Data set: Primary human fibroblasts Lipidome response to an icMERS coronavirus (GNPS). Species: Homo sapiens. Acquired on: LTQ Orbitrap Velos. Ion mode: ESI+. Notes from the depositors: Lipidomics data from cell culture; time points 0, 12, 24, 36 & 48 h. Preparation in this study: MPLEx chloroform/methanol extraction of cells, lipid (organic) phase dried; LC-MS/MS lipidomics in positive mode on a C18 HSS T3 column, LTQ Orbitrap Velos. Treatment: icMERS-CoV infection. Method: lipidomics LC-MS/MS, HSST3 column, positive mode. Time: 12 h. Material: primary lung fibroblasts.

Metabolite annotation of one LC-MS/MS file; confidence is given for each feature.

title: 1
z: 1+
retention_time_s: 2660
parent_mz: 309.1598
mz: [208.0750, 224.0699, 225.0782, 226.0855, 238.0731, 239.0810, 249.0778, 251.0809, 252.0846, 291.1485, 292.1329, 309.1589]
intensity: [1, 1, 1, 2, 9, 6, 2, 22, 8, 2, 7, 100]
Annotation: Likely formula C19H20N2O2 ([M+H]+, ion C19H21N2O2+). Class: Anthracenes. Estimated probability 0.96.
Chance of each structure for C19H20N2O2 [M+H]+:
1-amino-4-(pentylamino)anthracene-9,10-dione, CCCCCNc1ccc(N)c2c1C(=O)c1ccccc1C2=O, p=0.07
CC(C)CCNc1ccc(N)c2c1C(=O)c1ccccc1C2=O (in silico), p=0.05
none of these, p=0.88
Assigned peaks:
309.1589 = precursor
292.1329 = C19H18NO2+ (NH3 lost)
291.1485 = C19H19N2O+ (H2O lost)
251.0809 = C15H11N2O2+ (C4H10 lost)
239.0810 = C14H11N2O2+ (C5H10 lost)
238.0731 = C14H10N2O2+•
226.0855 = C14H12NO2+ (C5H9N lost)
224.0699 = C14H10NO2+ (C5H11N lost)
208.0750 = C14H10NO+

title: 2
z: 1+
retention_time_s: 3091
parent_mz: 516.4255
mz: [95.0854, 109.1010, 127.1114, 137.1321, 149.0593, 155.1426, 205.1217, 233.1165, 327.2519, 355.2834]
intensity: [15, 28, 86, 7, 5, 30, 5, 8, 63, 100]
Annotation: Likely formula C29H54O6 ([M+NH4]+, ion C29H58NO6+). Estimated probability 0.95.
Assigned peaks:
355.2834 = C21H39O4+
327.2519 = C19H35O4+
233.1165 = C14H17O3+
205.1217 = C13H17O2+
155.1426 = C10H19O+
149.0593 = C9H9O2+
137.1321 = C10H17+
127.1114 = C8H15O+
109.1010 = C8H13+
95.0854 = C7H11+

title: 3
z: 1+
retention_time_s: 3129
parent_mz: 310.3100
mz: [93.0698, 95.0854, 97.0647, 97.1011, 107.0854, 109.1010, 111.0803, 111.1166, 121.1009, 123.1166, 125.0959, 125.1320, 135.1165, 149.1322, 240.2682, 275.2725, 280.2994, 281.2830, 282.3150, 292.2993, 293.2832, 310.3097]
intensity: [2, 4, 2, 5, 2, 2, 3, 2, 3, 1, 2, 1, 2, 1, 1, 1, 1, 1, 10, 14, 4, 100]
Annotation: The ion is C20H40NO+. Estimated probability 1.00.
Assigned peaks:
310.3097 = precursor
293.2832 = C20H37O+ (NH3 lost)
292.2993 = C20H38N+ (H2O lost)
282.3150 = C19H40N+ (CO lost)
281.2830 = C19H37O+ (CH3N lost)
280.2994 = C19H38N+ (CH2O lost)
275.2725 = C20H35+ (H2O + NH3 lost)
240.2682 = C16H34N+ (C4H6O lost)
149.1322 = C11H17+
135.1165 = C10H15+
125.1320 = C9H17+
125.0959 = C8H13O+
123.1166 = C9H15+
121.1009 = C9H13+
111.1166 = C8H15+
111.0803 = C7H11O+
109.1010 = C8H13+
107.0854 = C8H11+
97.1011 = C7H13+
97.0647 = C6H9O+
95.0854 = C7H11+
93.0698 = C7H9+

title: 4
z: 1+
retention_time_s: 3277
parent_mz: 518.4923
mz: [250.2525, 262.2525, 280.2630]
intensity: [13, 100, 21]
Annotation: The ion is C34H64NO2+. Estimated probability 1.00.
Assigned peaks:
280.2630 = C18H34NO+
262.2525 = C18H32N+
250.2525 = C17H32N+

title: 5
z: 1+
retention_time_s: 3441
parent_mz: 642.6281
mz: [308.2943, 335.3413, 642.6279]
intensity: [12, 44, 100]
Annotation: Likely formula C42H80N3O ([M]+, ion C42H80N3O+). Class: Fatty Acyls. Estimated probability 0.92.
Chance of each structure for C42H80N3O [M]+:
CCCCCCCCC=CCCCCCCCCC1=NCC[N+]1(C)CCNC(=O)CCCCCCCC=CCCCCCCCC, p=0.22
CCCCCCCCC=CCCCCCCCC(=O)NCC[N+]1(CC)CCN=C1CCCCCCCC=CCCCCCCCC, p=0.22
none of these, p=0.56
Assigned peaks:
642.6279 = precursor
335.3413 = C22H43N2+
308.2943 = C20H38NO+

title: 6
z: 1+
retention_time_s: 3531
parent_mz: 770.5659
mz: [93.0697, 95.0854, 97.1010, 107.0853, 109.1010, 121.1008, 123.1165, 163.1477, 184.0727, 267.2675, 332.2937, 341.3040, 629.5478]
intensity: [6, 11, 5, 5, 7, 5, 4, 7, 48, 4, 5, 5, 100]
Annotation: The ion is C43H81NO8P+. Estimated probability 1.00.
Assigned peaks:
629.5478 = C41H73O4+
341.3040 = C21H41O3+
332.2937 = C22H38NO+
267.2675 = C18H35O+
184.0727 = C5H15NO4P+
163.1477 = C12H19+
123.1165 = C9H15+
121.1008 = C9H13+
109.1010 = C8H13+
107.0853 = C8H11+
97.1010 = C7H13+
95.0854 = C7H11+
93.0697 = C7H9+

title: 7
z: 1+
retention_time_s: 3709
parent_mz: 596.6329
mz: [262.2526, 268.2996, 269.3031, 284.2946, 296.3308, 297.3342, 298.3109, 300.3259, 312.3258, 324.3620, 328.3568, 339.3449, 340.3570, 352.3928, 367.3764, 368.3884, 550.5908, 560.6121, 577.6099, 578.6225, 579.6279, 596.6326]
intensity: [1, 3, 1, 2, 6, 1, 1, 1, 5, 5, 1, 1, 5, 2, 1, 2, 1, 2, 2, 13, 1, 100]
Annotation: Likely formula C39H81NO2 ([M+H]+, ion C39H82NO2+). Estimated probability 0.84.
Assigned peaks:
596.6326 = precursor
578.6225 = C39H80NO+ (H2O lost)
560.6121 = C39H78N+ (2 H2O lost)
550.5908 = C37H76NO+ (C2H6O lost)
368.3884 = C24H50NO+
352.3928 = C24H50N+
340.3570 = C22H46NO+
328.3568 = C21H46NO+
324.3620 = C22H46N+
312.3258 = C20H42NO+
300.3259 = C19H42NO+
298.3109 = C19H40NO+
296.3308 = C20H42N+
284.2946 = C18H38NO+
268.2996 = C18H38N+

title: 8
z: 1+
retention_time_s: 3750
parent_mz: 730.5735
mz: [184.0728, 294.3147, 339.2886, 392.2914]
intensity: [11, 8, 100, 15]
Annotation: The ion is C41H81NO7P+. Estimated probability 1.00.
Assigned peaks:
339.2886 = C21H39O3+
294.3147 = C20H40N+
184.0728 = C5H15NO4P+

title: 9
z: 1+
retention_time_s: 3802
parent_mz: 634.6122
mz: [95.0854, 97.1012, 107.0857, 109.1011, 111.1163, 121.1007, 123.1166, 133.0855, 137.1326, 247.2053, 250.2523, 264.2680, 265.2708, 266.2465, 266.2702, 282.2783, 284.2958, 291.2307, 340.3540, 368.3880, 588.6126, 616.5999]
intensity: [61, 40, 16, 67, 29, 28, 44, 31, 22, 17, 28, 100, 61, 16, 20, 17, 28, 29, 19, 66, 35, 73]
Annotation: Fragments are those of a ceramide. Mass fits Cer 18:1;O2/23:1, C41H79NO3, as [M+H]+.
Assigned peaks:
616.5999 = C41H78NO2+ (H2O lost)
368.3880 = C24H50NO+
291.2307 = C19H31O2+
284.2958 = C18H38NO+
282.2783 = C18H36NO+
266.2465 = C17H32NO+
264.2680 = C18H34N+
250.2523 = C17H32N+
247.2053 = C17H27O+
137.1326 = C10H17+
123.1166 = C9H15+
121.1007 = C9H13+
111.1163 = C8H15+
109.1011 = C8H13+
107.0857 = C8H11+
97.1012 = C7H13+
95.0854 = C7H11+

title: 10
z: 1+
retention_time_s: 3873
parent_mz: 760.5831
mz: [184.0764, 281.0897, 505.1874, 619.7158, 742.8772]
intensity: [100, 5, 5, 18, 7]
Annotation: Likely formula C42H82NO8P ([M+H]+, ion C42H83NO8P+). Class: Glycerophospholipids. Estimated probability 1.00.
Assigned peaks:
184.0764 = C12H10NO+

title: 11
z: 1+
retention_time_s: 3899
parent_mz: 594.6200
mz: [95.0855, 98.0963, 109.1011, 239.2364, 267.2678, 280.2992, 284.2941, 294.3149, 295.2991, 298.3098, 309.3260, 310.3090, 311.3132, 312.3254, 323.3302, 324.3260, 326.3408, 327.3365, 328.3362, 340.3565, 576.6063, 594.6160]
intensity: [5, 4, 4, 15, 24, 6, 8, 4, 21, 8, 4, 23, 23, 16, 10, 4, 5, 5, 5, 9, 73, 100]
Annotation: Likely formula C39H79NO2 ([M+H]+, ion C39H80NO2+). Estimated probability 0.86.
Assigned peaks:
594.6160 = precursor
576.6063 = C39H78NO+ (H2O lost)
340.3565 = C22H46NO+
326.3408 = C21H44NO+
324.3260 = C21H42NO+
323.3302 = C22H43O+
312.3254 = C20H42NO+
310.3090 = C20H40NO+
298.3098 = C19H40NO+
295.2991 = C20H39O+
294.3149 = C20H40N+
284.2941 = C18H38NO+
280.2992 = C19H38N+
267.2678 = C18H35O+
239.2364 = C16H31O+
109.1011 = C8H13+
98.0963 = C6H12N+
95.0855 = C7H11+

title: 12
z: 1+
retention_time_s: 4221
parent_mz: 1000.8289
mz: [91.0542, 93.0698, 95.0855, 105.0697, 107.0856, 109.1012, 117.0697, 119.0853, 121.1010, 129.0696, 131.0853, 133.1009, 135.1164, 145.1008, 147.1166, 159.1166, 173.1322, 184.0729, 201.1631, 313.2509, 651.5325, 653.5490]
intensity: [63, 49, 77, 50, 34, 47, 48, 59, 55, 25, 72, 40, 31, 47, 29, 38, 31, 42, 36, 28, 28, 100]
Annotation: [M+NH4]+ of TG 62:10, C65H106O6 (rule-based lipid annotation).
Assigned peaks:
653.5490 = C43H73O4+
651.5325 = C43H71O4+
313.2509 = C22H33O+
201.1631 = C15H21+
173.1322 = C13H17+
159.1166 = C12H15+
147.1166 = C11H15+
145.1008 = C11H13+
135.1164 = C10H15+
133.1009 = C10H13+
131.0853 = C10H11+
129.0696 = C10H9+
121.1010 = C9H13+
119.0853 = C9H11+
117.0697 = C9H9+
109.1012 = C8H13+
107.0856 = C8H11+
105.0697 = C8H9+
95.0855 = C7H11+
93.0698 = C7H9+
91.0542 = C7H7+

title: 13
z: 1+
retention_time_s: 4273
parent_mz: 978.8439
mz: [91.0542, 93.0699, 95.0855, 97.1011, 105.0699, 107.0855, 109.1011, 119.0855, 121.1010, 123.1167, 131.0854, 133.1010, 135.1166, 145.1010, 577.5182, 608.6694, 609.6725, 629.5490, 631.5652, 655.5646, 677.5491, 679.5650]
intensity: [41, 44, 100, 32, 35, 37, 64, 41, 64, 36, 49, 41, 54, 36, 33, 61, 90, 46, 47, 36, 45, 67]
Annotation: Best ion formula, uncertain: C63H112NO6+. Class: Glycerolipids. Estimated probability 0.65.
Assigned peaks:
679.5650 = C45H75O4+
677.5491 = C45H73O4+
655.5646 = C43H75O4+
631.5652 = C41H75O4+
629.5490 = C41H73O4+
608.6694 = C41H86NO+
577.5182 = C37H69O4+
145.1010 = C11H13+
135.1166 = C10H15+
133.1010 = C10H13+
131.0854 = C10H11+
123.1167 = C9H15+
121.1010 = C9H13+
119.0855 = C9H11+
109.1011 = C8H13+
107.0855 = C8H11+
105.0699 = C8H9+
97.1011 = C7H13+
95.0855 = C7H11+
93.0699 = C7H9+
91.0542 = C7H7+
